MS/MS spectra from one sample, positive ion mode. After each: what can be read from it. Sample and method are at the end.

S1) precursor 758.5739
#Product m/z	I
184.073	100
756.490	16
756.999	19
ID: Lipid PC 34:2 (C42H80NO8P, [M+H]+); chains and positions are not fixed. (p = 0.95). tR 585 s.
Peak formulas, by exact mass: 184.073 C5H15NO4P+

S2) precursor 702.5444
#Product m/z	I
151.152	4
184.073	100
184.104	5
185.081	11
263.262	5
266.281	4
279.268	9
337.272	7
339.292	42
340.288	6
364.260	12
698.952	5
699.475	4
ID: Composition C39H77NO7P+; not identified further. (p = 0.96). tR 568 s.
Peak formulas, by exact mass: 184.073 C5H15NO4P+; 185.081 C9H13O4+; 279.268 C19H35O+; 337.272 C21H37O3+; 339.292 C24H37N+•; 364.260 C18H39NO4P+

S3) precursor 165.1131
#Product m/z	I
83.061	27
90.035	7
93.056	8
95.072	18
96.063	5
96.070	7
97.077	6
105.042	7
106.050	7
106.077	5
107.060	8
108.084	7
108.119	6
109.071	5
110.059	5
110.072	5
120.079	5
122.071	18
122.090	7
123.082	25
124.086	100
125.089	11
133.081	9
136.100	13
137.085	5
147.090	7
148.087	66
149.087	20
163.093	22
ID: Composition C8H13N4+; not identified further. (p = 0.94). tR 729 s.
Peak formulas, by exact mass: 83.061 C4H7N2+ loss of C4H6N2; 90.035 C6H4N+ loss of C2H9N3; 97.077 C5H9N2+ loss of C3H4N2; 107.060 C6H7N2+ loss of C2H6N2; 122.071 C6H8N3+ loss of C2H5N; 124.086 C6H10N3+ loss of C2H3N; 148.087 C8H10N3+ loss of NH3

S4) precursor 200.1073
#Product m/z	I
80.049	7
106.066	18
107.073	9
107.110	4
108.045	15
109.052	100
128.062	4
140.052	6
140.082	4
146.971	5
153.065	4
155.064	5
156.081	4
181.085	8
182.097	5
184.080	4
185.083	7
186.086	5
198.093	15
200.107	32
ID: Ion C13H14NO+, likely [M+H]+ of C13H13NO; structure open. (p = 0.94). tR 306 s.
Peak formulas, by exact mass: 80.049 C5H6N+; 106.066 C7H8N+ loss of C6H6O; 108.045 C6H6NO+ loss of C7H8; 109.052 C6H7NO+•; 156.081 C11H10N+ loss of C2H4O; 182.097 C13H12N+ loss of H2O; 200.107 precursor

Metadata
Organism or sample type: Homo sapiens
Instrument: maXis
This injection: extract: methanol-water (4:1); material: breast milk; method: positive ESI, C18 RP-UPLC, maXis Impact, 5 uL injection; clinical group: healthy
MassIVE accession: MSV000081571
